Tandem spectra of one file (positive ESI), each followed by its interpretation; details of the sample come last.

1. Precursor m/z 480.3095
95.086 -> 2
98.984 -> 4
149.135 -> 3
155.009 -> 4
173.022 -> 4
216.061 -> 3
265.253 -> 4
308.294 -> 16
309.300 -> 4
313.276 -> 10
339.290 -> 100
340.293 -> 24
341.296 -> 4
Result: LPE 18:1, C23H46NO7P, [M+H]+; lysophosphatidylethanolamine by its class-specific fragments. Retention time: 7.1 min.
Assigned peaks: 173.022 = C3H10O6P+; 265.253 = C18H33O+; 308.294 = C20H38NO+ (loss of C3H9O6P); 339.290 = C21H39O3+ (loss of C2H8NO4P)

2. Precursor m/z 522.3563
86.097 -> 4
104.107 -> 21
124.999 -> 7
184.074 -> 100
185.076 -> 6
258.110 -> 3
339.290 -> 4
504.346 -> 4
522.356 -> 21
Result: Fragments are those of a lysophosphatidylcholine. Mass fits LPC 18:1, C26H52NO7P, as [M+H]+. Retention time: 7.2 min.
Assigned peaks: 86.097 = C5H12N+; 104.107 = C5H14NO+; 124.999 = C2H6O4P+; 184.074 = C5H15NO4P+; 339.290 = C21H39O3+ (loss of C5H14NO4P); 504.346 = C26H51NO6P+ (loss of H2O); 522.356 = C26H53NO7P+ (precursor)

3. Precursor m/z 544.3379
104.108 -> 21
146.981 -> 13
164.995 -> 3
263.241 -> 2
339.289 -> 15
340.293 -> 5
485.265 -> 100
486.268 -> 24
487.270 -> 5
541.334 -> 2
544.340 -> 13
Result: Ion C26H52NNaO7P+, likely [M+Na]+ of C26H52NO7P; structure open. Likely class: Glycerophospholipids. Estimated probability 0.98. Retention time: 7.2 min.
Assigned peaks: 104.108 = C5H14NO+; 146.981 = C2H5NaO4P+; 485.265 = C23H43NaO7P+ (loss of C3H9N); 544.340 = C26H52NNaO7P+ (precursor)

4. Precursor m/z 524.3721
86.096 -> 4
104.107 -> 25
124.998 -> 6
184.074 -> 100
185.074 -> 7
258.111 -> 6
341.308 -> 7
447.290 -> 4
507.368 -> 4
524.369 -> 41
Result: lysophosphatidylcholine; LPC 18:0; C26H54NO7P; [M+H]+. Retention time: 7.7 min.
Assigned peaks: 86.096 = C5H12N+; 104.107 = C5H14NO+; 184.074 = C5H15NO4P+; 258.111 = C8H21NO6P+; 524.369 = C26H55NO7P+ (precursor)

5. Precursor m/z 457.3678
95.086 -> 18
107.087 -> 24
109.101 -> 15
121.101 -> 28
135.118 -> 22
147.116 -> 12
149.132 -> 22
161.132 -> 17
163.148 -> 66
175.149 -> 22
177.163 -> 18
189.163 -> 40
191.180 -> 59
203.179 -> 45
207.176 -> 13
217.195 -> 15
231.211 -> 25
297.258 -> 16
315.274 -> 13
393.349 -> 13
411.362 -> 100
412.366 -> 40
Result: Ion C30H49O3+, likely [M+H]+ of C30H48O3; structure open. Likely class: Prenol lipids. Estimated probability 0.95. Retention time: 8.4 min.
Assigned peaks: 95.086 = C7H11+; 109.101 = C8H13+; 121.101 = C9H13+; 149.132 = C11H17+; 161.132 = C12H17+; 163.148 = C12H19+; 189.163 = C14H21+; 191.180 = C14H23+; 203.179 = C15H23+; 217.195 = C16H25+; 231.211 = C17H27+; 297.258 = C22H33+ (loss of C8H16O3); 411.362 = C29H47O+ (loss of CH2O2)
Chance of each structure for C30H48O3 [M+H]+: Oleanolic acid, CC1(C)CCC2(C(=O)O)CCC3(C)C(=CCC4C5(C)CCC(O)C(C)(C)C5CCC43C)C2C1: 0.30; Ursolic acid, CC1CCC2(C(=O)O)CCC3(C)C(=CCC4C5(C)CCC(O)C(C)(C)C5CCC43C)C2C1C: 0.15; CC(C)=C1CCC2(C(=O)O)CCC3(C)C(CCC4C5(C)CCC(O)C(C)(C)C5CCC43C)C12: 0.08; 28-oxoallobetulin, CC1(C)CCC23CCC4(C)C(CCC5C6(C)CCC(O)C(C)(C)C6CCC54C)C2C1OC3=O: 0.04; Maprounic acid, CC1(C)CCC2(C(=O)O)CC=C3C(C)(CCC4C3(C)CCC3C(C)(C)C(O)CCC43C)C2C1: 0.03; none of these: 0.40

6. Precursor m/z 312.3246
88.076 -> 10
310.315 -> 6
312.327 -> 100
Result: Ion C20H42NO+, likely [M+H]+ of C20H41NO; structure open. Estimated probability 0.94. Retention time: 9.4 min.
Assigned peaks: 88.076 = C4H10NO+; 312.327 = C20H42NO+ (precursor)

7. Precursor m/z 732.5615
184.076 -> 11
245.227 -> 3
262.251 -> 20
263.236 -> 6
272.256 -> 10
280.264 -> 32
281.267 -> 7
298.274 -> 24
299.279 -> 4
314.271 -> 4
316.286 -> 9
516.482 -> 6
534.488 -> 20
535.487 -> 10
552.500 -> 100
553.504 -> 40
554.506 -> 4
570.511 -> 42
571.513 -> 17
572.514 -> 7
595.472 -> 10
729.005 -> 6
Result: Ion C40H78NO10+, likely [M+H]+ of C40H77NO10; structure open. Likely class: Sphingolipids. Estimated probability 0.99. Retention time: 9.7 min.
Assigned peaks: 184.076 = C12H10NO+; 280.264 = C18H34NO+; 298.274 = C18H36NO2+; 316.286 = C18H38NO3+; 534.488 = C34H64NO3+ (loss of C6H14O7); 535.487 = C38H63O+ (loss of C2H15NO9); 552.500 = C34H66NO4+ (loss of C6H12O6); 570.511 = C34H68NO5+ (loss of C6H10O5)

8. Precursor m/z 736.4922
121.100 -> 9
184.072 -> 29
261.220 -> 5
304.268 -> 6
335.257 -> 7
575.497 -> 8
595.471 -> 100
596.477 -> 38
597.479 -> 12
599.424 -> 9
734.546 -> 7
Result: Ion formula C41H71NO8P+; adduct and structure open. Likely class: Glycerophospholipids. Estimated probability 1.00. Retention time: 9.7 min.
Assigned peaks: 261.220 = C18H29O+; 335.257 = C21H35O3+; 595.471 = C39H63O4+ (loss of C2H8NO4P); 599.424 = C37H60O4P+ (loss of C4H11NO4)

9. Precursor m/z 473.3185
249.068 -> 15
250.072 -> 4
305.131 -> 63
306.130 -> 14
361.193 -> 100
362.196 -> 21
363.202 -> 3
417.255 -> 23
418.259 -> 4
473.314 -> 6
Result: Ion C29H46O3P+, likely [M+H]+ of C29H45O3P; structure open. Likely class: Benzene and substituted derivatives. Estimated probability 0.94. Retention time: 9.8 min.
Assigned peaks: 249.068 = C13H14O3P+; 305.131 = C17H22O3P+ (loss of C12H24); 361.193 = C21H30O3P+ (loss of C8H16); 417.255 = C25H38O3P+ (loss of C4H8); 473.314 = C29H46O3P+ (precursor)
Chance of each structure for C29H45O3P [M+H]+: CC(C)(C)c1ccc(OP(C)(=O)Oc2ccc(C(C)(C)C)cc2C(C)(C)C)c(C(C)(C)C)c1: 0.25; bis(2,4-ditert-butylphenyl) methyl phosphite, COP(Oc1ccc(C(C)(C)C)cc1C(C)(C)C)Oc1ccc(C(C)(C)C)cc1C(C)(C)C: 0.14; Cc1cc(C(C)(C)C)c(OP(O)Oc2ccc(C(C)(C)C)cc2C(C)(C)C)c(C(C)(C)C)c1: 0.11; none of these: 0.50

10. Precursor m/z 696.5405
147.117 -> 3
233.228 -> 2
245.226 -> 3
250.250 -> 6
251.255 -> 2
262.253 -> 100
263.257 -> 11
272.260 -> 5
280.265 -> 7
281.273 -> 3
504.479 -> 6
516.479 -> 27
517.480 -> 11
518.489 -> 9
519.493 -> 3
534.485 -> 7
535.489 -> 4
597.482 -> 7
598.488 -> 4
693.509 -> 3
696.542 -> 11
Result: Ion C40H74NO8+, likely [M+H]+ of C40H73NO8; structure open. Likely class: Sphingolipids. Estimated probability 0.99. Retention time: 10.0 min.
Assigned peaks: 262.253 = C18H32N+; 272.260 = C16H34NO2+; 280.265 = C18H34NO+; 504.479 = C33H62NO2+ (loss of C7H12O6); 516.479 = C34H62NO2+ (loss of C6H12O6); 535.489 = C38H63O+ (loss of C2H11NO7); 696.542 = C40H74NO8+ (precursor)

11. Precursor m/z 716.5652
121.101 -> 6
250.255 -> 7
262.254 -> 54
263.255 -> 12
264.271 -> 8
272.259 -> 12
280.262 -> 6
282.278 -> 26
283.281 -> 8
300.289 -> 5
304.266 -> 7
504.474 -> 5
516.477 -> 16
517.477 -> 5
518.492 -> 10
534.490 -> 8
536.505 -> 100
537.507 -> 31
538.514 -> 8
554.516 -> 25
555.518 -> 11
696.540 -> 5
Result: Ion C40H78NO9+, likely [M+H]+ of C40H77NO9; structure open. Likely class: Sphingolipids. Estimated probability 0.94. Retention time: 10.1 min.
Assigned peaks: 121.101 = C9H13+; 262.254 = C18H32N+; 272.259 = C16H34NO2+; 282.278 = C18H36NO+; 300.289 = C18H38NO2+; 518.492 = C34H64NO2+ (loss of C6H14O7); 534.490 = C34H64NO3+ (loss of C6H14O6); 536.505 = C34H66NO3+ (loss of C6H12O6); 554.516 = C34H68NO4+ (loss of C6H10O5)

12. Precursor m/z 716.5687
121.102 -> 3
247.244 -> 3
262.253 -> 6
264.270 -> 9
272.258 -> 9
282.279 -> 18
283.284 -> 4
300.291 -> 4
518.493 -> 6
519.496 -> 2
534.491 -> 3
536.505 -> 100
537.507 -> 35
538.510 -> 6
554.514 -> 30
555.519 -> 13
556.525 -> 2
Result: Ion C40H78NO9+, likely [M+H]+ of C40H77NO9; structure open. Estimated probability 0.99. Retention time: 10.1 min.
Assigned peaks: 262.253 = C18H32N+; 264.270 = C18H34N+; 272.258 = C16H34NO2+; 282.279 = C18H36NO+; 518.493 = C34H64NO2+ (loss of C6H14O7); 536.505 = C34H66NO3+ (loss of C6H12O6); 554.514 = C34H68NO4+ (loss of C6H10O5)

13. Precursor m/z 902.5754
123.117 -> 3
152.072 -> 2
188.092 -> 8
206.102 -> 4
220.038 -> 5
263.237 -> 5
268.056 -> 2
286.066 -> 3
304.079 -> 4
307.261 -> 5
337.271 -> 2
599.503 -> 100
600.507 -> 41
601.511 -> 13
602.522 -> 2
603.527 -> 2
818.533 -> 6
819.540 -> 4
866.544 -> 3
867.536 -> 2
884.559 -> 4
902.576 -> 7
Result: Ion formula C47H85NO13P+; adduct and structure open. Estimated probability 0.98. Retention time: 10.2 min.
Assigned peaks: 188.092 = C8H14NO4+; 206.102 = C8H16NO5+; 220.038 = C7H11NO5P+; 263.237 = C18H31O+; 599.503 = C39H67O4+; 818.533 = C46H77NO9P+ (loss of CH8O4); 902.576 = C47H85NO13P+ (precursor)

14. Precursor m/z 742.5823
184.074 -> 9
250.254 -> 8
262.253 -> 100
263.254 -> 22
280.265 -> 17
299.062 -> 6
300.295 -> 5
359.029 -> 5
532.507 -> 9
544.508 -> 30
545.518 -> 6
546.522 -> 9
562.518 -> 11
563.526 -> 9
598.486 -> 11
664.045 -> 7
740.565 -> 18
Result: Ion C42H80NO9+, likely [M+H]+ of C42H79NO9; structure open. Likely class: Sphingolipids. Estimated probability 0.96. Retention time: 10.5 min.
Assigned peaks: 250.254 = C17H32N+; 262.253 = C18H32N+; 280.265 = C18H34NO+; 532.507 = C35H66NO2+; 544.508 = C36H66NO2+ (loss of C6H14O7); 546.522 = C36H68NO2+ (loss of C6H12O7); 562.518 = C36H68NO3+ (loss of C6H12O6)

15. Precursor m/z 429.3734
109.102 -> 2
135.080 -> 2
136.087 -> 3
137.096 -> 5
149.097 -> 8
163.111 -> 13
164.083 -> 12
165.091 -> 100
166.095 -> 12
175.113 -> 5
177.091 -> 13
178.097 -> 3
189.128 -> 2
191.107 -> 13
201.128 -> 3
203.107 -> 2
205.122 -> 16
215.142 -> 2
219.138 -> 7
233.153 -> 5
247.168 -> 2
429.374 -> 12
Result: Ion formula C29H49O2+; adduct and structure open. Likely class: Prenol lipids. Estimated probability 0.96. Retention time: 10.6 min.
Assigned peaks: 137.096 = C9H13O+; 149.097 = C10H13O+; 163.111 = C11H15O+; 164.083 = C10H12O2+•; 165.091 = C10H13O2+; 177.091 = C11H13O2+; 191.107 = C12H15O2+; 205.122 = C13H17O2+; 219.138 = C14H19O2+; 233.153 = C15H21O2+ (loss of C14H28); 429.374 = C29H49O2+ (precursor)

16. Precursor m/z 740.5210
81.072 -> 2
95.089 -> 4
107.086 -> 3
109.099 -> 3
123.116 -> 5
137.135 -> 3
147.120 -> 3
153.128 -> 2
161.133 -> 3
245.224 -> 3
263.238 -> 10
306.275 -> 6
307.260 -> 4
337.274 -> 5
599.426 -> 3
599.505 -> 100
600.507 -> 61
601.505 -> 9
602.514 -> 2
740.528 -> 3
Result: Fragments are those of a phosphatidylethanolamine. Mass fits PE 36:4, C41H74NO8P, as [M+H]+. Sum composition; the individual chains are not resolved. Retention time: 10.9 min.
Assigned peaks: 263.238 = C18H31O+; 337.274 = C21H37O3+; 599.505 = C39H67O4+ (loss of C2H8NO4P); 740.528 = C41H75NO8P+ (precursor)

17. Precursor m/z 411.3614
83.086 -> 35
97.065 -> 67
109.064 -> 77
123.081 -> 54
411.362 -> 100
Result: Ion C29H47O+, likely [M+H]+ of C29H46O; structure open. Estimated probability 0.97. Retention time: 11.1 min.
Assigned peaks: 83.086 = C6H11+; 97.065 = C6H9O+; 109.064 = C7H9O+; 123.081 = C8H11O+; 411.362 = C29H47O+ (precursor)
Chance of each structure for C29H46O [M+H]+: Stigmasta-4,22-dien-3-one, CCC(C=CC(C)C1CCC2C3CCC4=CC(=O)CCC4(C)C3CCC12C)C(C)C: 0.42; CC(C)=C(C)CCC(C)C1CCC2C3C(C)CC4=CC(=O)CCC4(C)C3CCC12C: 0.08; C=C(CCC(C)C1CCC2C3CCC4=CC(=O)CCC4(C)C3CCC12C)C(C)(C)C: 0.05; C=C(C)C(C)(C)CCC(C)C1CCC2C3CCC4=CC(=O)CCC4(C)C3CCC12C: 0.05; C=C(CCC(C)C1CCC2C3CCC4=CC(=O)CCC4(C)C3CCC12C)C(C)CC: 0.03; none of these: 0.37

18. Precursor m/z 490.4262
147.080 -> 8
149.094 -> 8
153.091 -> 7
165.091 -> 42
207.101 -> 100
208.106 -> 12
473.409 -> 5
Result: Tentative: alpha-TOCHOPHERYL ACETATE (C31H52O3, [M+NH4]+), CC(=O)Oc1c(C)c(C)c2c(c1C)CCC(C)(CCCC(C)CCCC(C)CCCC(C)C)O2, or a close isomer. Chain, branch and double-bond positions are not determined. Retention time: 11.5 min.
Assigned peaks: 147.080 = C10H11O+; 153.091 = C9H13O2+; 165.091 = C10H13O2+; 207.101 = C12H15O3+

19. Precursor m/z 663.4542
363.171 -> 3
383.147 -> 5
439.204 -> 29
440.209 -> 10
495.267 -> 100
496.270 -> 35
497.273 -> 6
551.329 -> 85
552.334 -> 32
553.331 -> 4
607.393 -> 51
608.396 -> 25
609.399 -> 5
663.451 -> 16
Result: C42H63O4P, seen as [M+H]+. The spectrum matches Tris(2,4-di-tert-butylphenyl)phosphate, CC(C)(C)c1ccc(OP(=O)(Oc2ccc(C(C)(C)C)cc2C(C)(C)C)Oc2ccc(C(C)(C)C)cc2C(C)(C)C)c(C(C)(C)C)c1 (MSI level 2). Retention time: 11.8 min.
Assigned peaks: 439.204 = C26H32O4P+; 495.267 = C30H40O4P+ (loss of C12H24); 551.329 = C34H48O4P+ (loss of C8H16); 607.393 = C38H56O4P+ (loss of C4H8); 663.451 = C42H64O4P+ (precursor)

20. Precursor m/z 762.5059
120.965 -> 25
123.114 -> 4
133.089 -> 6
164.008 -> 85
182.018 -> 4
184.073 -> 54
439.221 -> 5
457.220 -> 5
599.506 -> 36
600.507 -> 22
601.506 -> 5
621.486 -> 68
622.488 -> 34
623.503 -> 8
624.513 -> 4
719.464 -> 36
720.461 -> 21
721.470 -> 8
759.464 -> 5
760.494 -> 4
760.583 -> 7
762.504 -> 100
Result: Ion formula C41H74NNaO8P+; adduct and structure open. Likely class: Glycerophospholipids. Estimated probability 0.95. Retention time: 13.1 min.
Assigned peaks: 164.008 = C2H8NNaO4P+; 439.221 = C21H37NaO6P+; 599.506 = C39H67O4+ (loss of C2H7NNaO4P); 624.513 = C37H71NO4P+ (loss of C4H3NaO4); 719.464 = C39H69NaO8P+ (loss of C2H5N); 720.461 = C38H68NNaO8P+ (loss of C3H6); 762.504 = C41H74NNaO8P+ (precursor)

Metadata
Source given for the study: food metagenome
Mass spectrometer: maXis
Method: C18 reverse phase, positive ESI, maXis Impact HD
Material: food
Extract: ethanol-water
Study: GFOP - Food - Plate1-26;28
